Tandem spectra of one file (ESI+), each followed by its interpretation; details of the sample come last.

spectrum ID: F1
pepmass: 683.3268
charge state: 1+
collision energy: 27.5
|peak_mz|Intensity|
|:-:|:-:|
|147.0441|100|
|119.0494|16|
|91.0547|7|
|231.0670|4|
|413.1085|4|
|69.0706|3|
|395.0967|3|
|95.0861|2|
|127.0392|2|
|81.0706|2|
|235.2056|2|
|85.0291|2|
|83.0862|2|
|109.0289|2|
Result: Ion C34H51O14+, likely [M+H]+ of C34H50O14; structure open. Confidence 0.96.
Fragment ions: 91.0547 = C7H7+; 119.0494 = C8H7O+; 147.0441 = C9H7O2+

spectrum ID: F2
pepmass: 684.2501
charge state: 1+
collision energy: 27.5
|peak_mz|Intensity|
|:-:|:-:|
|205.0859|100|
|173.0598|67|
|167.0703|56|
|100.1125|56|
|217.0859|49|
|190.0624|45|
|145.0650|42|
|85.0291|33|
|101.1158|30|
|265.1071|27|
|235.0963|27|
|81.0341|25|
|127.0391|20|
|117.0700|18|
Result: Ion formula C31H42NO16+; adduct and structure open. Likely class: Lignan glycosides. Confidence 1.00.
Fragment ions: 81.0341 = C5H5O+; 85.0291 = C4H5O2+; 117.0700 = C9H9+; 127.0391 = C6H7O3+; 145.0650 = C10H9O+; 167.0703 = C9H11O3+; 173.0598 = C11H9O2+; 190.0624 = C11H10O3+•; 205.0859 = C12H13O3+; 217.0859 = C13H13O3+; 235.0963 = C13H15O4+; 265.1071 = C14H17O5+

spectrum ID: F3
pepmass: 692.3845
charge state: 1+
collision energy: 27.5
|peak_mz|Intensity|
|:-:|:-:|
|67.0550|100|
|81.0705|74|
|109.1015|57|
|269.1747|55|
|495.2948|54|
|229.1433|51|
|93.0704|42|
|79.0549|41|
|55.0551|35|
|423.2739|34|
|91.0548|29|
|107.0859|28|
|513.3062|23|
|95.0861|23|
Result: Ion C33H58NO14+, likely [M+NH4]+ of C33H54O14; structure open. Confidence 0.95.
Fragment ions: 55.0551 = C4H7+; 67.0550 = C5H7+; 79.0549 = C6H7+; 81.0705 = C6H9+; 91.0548 = C7H7+; 93.0704 = C7H9+; 95.0861 = C7H11+; 107.0859 = C8H11+; 109.1015 = C8H13+; 229.1433 = C12H21O4+; 269.1747 = C15H25O4+; 423.2739 = C24H39O6+; 495.2948 = C27H43O8+ loss of C6H15NO6; 513.3062 = C27H45O9+ loss of C6H13NO5

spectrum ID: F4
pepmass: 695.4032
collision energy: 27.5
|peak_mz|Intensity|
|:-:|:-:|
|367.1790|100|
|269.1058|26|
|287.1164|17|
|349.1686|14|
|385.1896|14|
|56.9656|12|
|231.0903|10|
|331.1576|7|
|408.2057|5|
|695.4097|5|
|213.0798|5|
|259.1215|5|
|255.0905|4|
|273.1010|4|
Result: Unassigned.

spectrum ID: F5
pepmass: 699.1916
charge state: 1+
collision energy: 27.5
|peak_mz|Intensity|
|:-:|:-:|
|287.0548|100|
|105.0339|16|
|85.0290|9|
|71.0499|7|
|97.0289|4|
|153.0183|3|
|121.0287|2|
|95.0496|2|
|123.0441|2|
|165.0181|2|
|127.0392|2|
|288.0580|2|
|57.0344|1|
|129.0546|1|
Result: Ion formula C34H35O16+; adduct and structure open. Likely class: Flavonoids. Confidence 1.00.
Fragment ions: 71.0499 = C4H7O+; 85.0290 = C4H5O2+; 97.0289 = C5H5O2+; 105.0339 = C7H5O+; 287.0548 = C15H11O6+

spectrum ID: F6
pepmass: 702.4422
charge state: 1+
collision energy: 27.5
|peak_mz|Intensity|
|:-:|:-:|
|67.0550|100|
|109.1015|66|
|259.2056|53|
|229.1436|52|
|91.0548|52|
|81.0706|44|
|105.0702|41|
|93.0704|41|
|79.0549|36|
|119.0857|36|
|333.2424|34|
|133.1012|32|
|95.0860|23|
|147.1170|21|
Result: Ion C36H64NO12+, likely [M+NH4]+ of C36H60O12; structure open. Confidence 0.94.
Fragment ions: 67.0550 = C5H7+; 79.0549 = C6H7+; 81.0706 = C6H9+; 91.0548 = C7H7+; 93.0704 = C7H9+; 95.0860 = C7H11+; 105.0702 = C8H9+; 109.1015 = C8H13+; 119.0857 = C9H11+; 133.1012 = C10H13+; 147.1170 = C11H15+; 229.1436 = C12H21O4+; 259.2056 = C18H27O+; 333.2424 = C21H33O3+

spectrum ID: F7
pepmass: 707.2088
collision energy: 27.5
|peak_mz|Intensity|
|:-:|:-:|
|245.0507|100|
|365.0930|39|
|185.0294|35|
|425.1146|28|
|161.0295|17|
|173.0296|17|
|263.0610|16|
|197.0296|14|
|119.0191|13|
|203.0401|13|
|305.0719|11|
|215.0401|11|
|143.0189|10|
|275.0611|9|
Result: No annotation.

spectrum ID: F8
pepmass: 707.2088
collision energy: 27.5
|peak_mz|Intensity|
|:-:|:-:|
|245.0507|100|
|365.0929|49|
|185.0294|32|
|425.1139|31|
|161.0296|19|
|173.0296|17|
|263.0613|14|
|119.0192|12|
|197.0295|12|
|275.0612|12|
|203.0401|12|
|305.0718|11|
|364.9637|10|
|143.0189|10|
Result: Not annotated.

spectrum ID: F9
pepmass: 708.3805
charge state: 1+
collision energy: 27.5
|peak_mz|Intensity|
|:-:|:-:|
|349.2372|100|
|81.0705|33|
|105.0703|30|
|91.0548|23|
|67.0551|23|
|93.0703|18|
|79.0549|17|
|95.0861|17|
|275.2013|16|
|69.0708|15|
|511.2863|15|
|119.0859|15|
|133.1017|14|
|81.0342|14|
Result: Ion C33H58NO15+, likely [M+NH4]+ of C33H54O15; structure open. Confidence 0.91.
Candidates for C33H54O15 [M+NH4]+, with the chance of each: 0.05 CCC=CCC1C(=O)C=CC1CCCCCCCC(=O)OC(CO)COC1OC(COC2OC(CO)C(O)C(O)C2O)C(O)C(O)C1O; 0.05 CCC=CCC1C(=O)C=CC1CCCCCCCC(=O)OCC(O)COC1OC(COC2OC(CO)C(O)C(O)C2O)C(O)C(O)C1O (in silico); 0.90 something else
Fragment ions: 67.0551 = C5H7+; 69.0708 = C5H9+; 79.0549 = C6H7+; 81.0342 = C5H5O+; 81.0705 = C6H9+; 91.0548 = C7H7+; 93.0703 = C7H9+; 95.0861 = C7H11+; 105.0703 = C8H9+; 119.0859 = C9H11+; 133.1017 = C10H13+; 275.2013 = C18H27O2+; 349.2372 = C21H33O4+

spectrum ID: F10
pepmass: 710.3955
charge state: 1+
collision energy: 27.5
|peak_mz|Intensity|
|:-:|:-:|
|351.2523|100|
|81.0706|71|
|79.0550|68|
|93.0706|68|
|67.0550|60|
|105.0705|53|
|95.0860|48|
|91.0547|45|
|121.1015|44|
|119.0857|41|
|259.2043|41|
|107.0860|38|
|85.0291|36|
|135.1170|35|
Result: Ion C33H60NO15+, likely [M+NH4]+ of C33H56O15; structure open. Confidence 0.91.
Fragment ions: 67.0550 = C5H7+; 79.0550 = C6H7+; 81.0706 = C6H9+; 85.0291 = C4H5O2+; 91.0547 = C7H7+; 93.0706 = C7H9+; 95.0860 = C7H11+; 105.0705 = C8H9+; 107.0860 = C8H11+; 119.0857 = C9H11+; 121.1015 = C9H13+; 135.1170 = C10H15+; 351.2523 = C21H35O4+

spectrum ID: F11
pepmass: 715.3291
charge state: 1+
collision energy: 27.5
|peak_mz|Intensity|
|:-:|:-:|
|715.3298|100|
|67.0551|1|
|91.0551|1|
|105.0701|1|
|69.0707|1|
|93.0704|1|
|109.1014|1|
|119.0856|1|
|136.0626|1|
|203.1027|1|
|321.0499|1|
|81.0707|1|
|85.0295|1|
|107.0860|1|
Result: Ion formula C36H52NaO13+; adduct and structure open. Confidence 0.95.
Candidates for C36H52O13 [M+Na]+, with the chance of each: 0.16 CC1OC(OC2C(CO)OC(OC3C=C4CCC5C(CCC6(C)C(c7ccc(=O)oc7)CCC56O)C4(C)CC3)C(O)C2O)C(O)C(O)C1O; 0.84 something else
Fragment ions: 67.0551 = C5H7+; 69.0707 = C5H9+; 81.0707 = C6H9+; 91.0551 = C7H7+; 93.0704 = C7H9+; 105.0701 = C8H9+; 107.0860 = C8H11+; 109.1014 = C8H13+; 119.0856 = C9H11+; 715.3298 = C36H52NaO13+ (precursor)

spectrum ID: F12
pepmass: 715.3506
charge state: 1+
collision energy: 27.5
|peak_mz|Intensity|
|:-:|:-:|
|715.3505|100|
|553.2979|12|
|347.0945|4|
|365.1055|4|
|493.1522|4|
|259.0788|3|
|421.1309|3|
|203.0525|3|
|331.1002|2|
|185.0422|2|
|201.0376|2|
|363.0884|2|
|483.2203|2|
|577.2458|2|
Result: Ion C33H56NaO15+, likely [M+Na]+ of C33H56O15; structure open. Confidence 0.93.
Fragment ions: 185.0422 = C6H10NaO5+; 201.0376 = C6H10NaO6+; 203.0525 = C6H12NaO6+; 259.0788 = C9H16NaO7+; 331.1002 = C12H20NaO9+; 347.0945 = C12H20NaO10+; 365.1055 = C12H22NaO11+; 421.1309 = C15H26NaO12+; 483.2203 = C22H36NaO10+; 493.1522 = C18H30NaO14+; 553.2979 = C27H46NaO10+ loss of C6H10O5; 577.2458 = C24H42NaO14+ loss of C9H14O; 715.3505 = C33H56NaO15+ (precursor)

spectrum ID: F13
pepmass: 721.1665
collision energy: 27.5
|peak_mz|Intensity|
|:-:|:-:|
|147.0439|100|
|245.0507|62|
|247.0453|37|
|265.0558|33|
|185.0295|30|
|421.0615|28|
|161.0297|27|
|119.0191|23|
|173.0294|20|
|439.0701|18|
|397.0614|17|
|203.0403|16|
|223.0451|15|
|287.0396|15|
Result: No confident match or formula.

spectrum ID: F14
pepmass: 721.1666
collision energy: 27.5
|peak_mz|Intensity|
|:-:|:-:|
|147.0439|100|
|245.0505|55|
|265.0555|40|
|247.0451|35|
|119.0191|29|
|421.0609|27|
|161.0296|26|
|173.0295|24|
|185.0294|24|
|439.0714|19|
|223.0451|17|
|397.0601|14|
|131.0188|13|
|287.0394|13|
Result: No annotation.

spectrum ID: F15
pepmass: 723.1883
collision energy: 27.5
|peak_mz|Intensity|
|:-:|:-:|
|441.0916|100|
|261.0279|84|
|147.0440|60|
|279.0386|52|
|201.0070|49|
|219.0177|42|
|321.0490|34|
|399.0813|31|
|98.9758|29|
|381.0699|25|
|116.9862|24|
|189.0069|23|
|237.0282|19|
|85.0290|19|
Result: Not annotated.

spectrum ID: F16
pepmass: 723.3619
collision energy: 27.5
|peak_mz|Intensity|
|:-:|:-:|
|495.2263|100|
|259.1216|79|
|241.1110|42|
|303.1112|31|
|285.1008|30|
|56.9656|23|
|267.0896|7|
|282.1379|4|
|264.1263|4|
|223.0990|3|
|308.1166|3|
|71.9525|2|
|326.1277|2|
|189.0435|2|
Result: Unknown.

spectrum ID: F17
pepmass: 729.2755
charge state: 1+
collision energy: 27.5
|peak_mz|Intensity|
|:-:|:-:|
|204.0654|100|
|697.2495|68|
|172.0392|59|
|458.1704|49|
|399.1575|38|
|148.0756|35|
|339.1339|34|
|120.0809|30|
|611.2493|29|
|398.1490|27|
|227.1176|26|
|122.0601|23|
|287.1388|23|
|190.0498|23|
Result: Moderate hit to Sao-PxB, C=CC1=C(C)C(=Cc2[nH]c(C3c4[nH]c(Cc5[nH]c(C=O)c(C)c5CCOC(=O)CC(=O)O)c(C)c4C(=O)C3C(=O)OC)c(CCC(=O)O)c2C)NC1=O; C38H40N4O11 as [M+H]+. The formula is firmer than the structure.
Fragment ions: 122.0601 = C7H8NO+; 148.0756 = C9H10NO+; 172.0392 = C10H6NO2+; 190.0498 = C10H8NO3+; 204.0654 = C11H10NO3+; 227.1176 = C14H15N2O+; 287.1388 = C16H19N2O3+; 339.1339 = C19H19N2O4+; 398.1490 = C24H20N3O3+; 399.1575 = C24H21N3O3+•; 458.1704 = C26H24N3O5+; 697.2495 = C37H37N4O10+ loss of CH4O

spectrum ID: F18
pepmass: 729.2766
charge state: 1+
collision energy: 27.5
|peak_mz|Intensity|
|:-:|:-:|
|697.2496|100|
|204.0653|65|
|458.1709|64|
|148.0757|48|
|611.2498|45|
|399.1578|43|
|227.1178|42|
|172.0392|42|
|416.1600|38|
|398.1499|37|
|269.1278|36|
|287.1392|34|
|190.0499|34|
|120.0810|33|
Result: C38H40N4O11, [M+H]+: Sao-PxB or an isomer (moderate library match). O(C)C(=O)C1C(=O)c2c([nH]c(Cc3[nH]c(C=O)c(C)c3CCOC(=O)CC(=O)O)c2C)C1c1[nH]c(C=C2NC(=O)C(C=C)=C2C)c(C)c1CCC(=O)O.
Fragment ions: 148.0757 = C9H10NO+; 172.0392 = C10H6NO2+; 190.0499 = C10H8NO3+; 204.0653 = C11H10NO3+; 227.1178 = C14H15N2O+; 269.1278 = C16H17N2O2+; 287.1392 = C16H19N2O3+; 398.1499 = C24H20N3O3+; 399.1578 = C24H21N3O3+•; 416.1600 = C24H22N3O4+; 458.1709 = C26H24N3O5+; 697.2496 = C37H37N4O10+ loss of CH4O

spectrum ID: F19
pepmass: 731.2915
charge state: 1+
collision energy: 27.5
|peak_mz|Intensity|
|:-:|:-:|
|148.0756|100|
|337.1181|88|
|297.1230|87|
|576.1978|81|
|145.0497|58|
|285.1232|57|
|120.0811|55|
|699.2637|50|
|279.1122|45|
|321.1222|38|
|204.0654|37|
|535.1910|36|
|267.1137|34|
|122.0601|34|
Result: Ion C38H43N4O11+, likely [M+H]+ of C38H42N4O11; structure open. Likely class: Tetrapyrroles and derivatives. Confidence 0.96.
Candidates for C38H42N4O11 [M+H]+, with the chance of each: 0.07 C=CC1=C(C)C(Cc2[nH]c(C3c4[nH]c(Cc5[nH]c(C=O)c(C)c5CCOC(=O)CC(=O)O)c(C)c4C(=O)C3C(=O)OC)c(CCC(=O)O)c2C)NC1=O (in silico); 0.04 C=CC1=C(C)C(Cc2[nH]c(C3c4[nH]c(Cc5[nH]c(C=O)c(C)c5CCOC(=O)CC(=O)OC)c(C)c4C(=O)C3C(=O)O)c(CCC(=O)O)c2C)NC1=O (in silico); 0.89 something else
Fragment ions: 120.0811 = C8H10N+; 122.0601 = C7H8NO+; 145.0497 = C6H9O4+; 148.0756 = C9H10NO+; 204.0654 = C11H10NO3+; 267.1137 = C16H15N2O2+; 279.1122 = C17H15N2O2+; 285.1232 = C16H17N2O3+; 297.1230 = C17H17N2O3+; 337.1181 = C19H17N2O4+; 576.1978 = C30H30N3O9+ loss of C8H13NO2

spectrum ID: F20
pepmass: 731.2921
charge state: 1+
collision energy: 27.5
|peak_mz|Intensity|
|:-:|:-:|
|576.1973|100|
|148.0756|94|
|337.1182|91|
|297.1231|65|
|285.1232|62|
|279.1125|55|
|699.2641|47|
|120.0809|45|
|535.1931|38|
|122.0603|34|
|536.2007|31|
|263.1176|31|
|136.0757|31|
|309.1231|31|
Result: Ion C38H43N4O11+, likely [M+H]+ of C38H42N4O11; structure open. Likely class: Tetrapyrroles and derivatives. Confidence 0.99.
Candidates for C38H42N4O11 [M+H]+, with the chance of each: 0.07 C=CC1=C(C)C(Cc2[nH]c(C3c4[nH]c(Cc5[nH]c(C=O)c(C)c5CCOC(=O)CC(=O)O)c(C)c4C(=O)C3C(=O)OC)c(CCC(=O)O)c2C)NC1=O (in silico); 0.04 C=CC1=C(C)C(Cc2[nH]c(C3c4[nH]c(Cc5[nH]c(C=O)c(C)c5CCOC(=O)CC(=O)OC)c(C)c4C(=O)C3C(=O)O)c(CCC(=O)O)c2C)NC1=O (in silico); 0.89 something else
Fragment ions: 120.0809 = C8H10N+; 122.0603 = C7H8NO+; 136.0757 = C8H10NO+; 148.0756 = C9H10NO+; 263.1176 = C17H15N2O+; 279.1125 = C17H15N2O2+; 285.1232 = C16H17N2O3+; 297.1231 = C17H17N2O3+; 309.1231 = C18H17N2O3+; 337.1182 = C19H17N2O4+; 535.1931 = C25H31N2O11+ loss of C13H12N2; 536.2007 = C25H32N2O11+•; 576.1973 = C30H30N3O9+ loss of C8H13NO2; 699.2641 = C37H39N4O10+ loss of CH4O

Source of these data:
Organism listed for the study: Sesbania cannabina
Acquired on: Q Exactive
Project: Reference metabolome of Sesbania cannabina, several tissues, redundant spectra removed
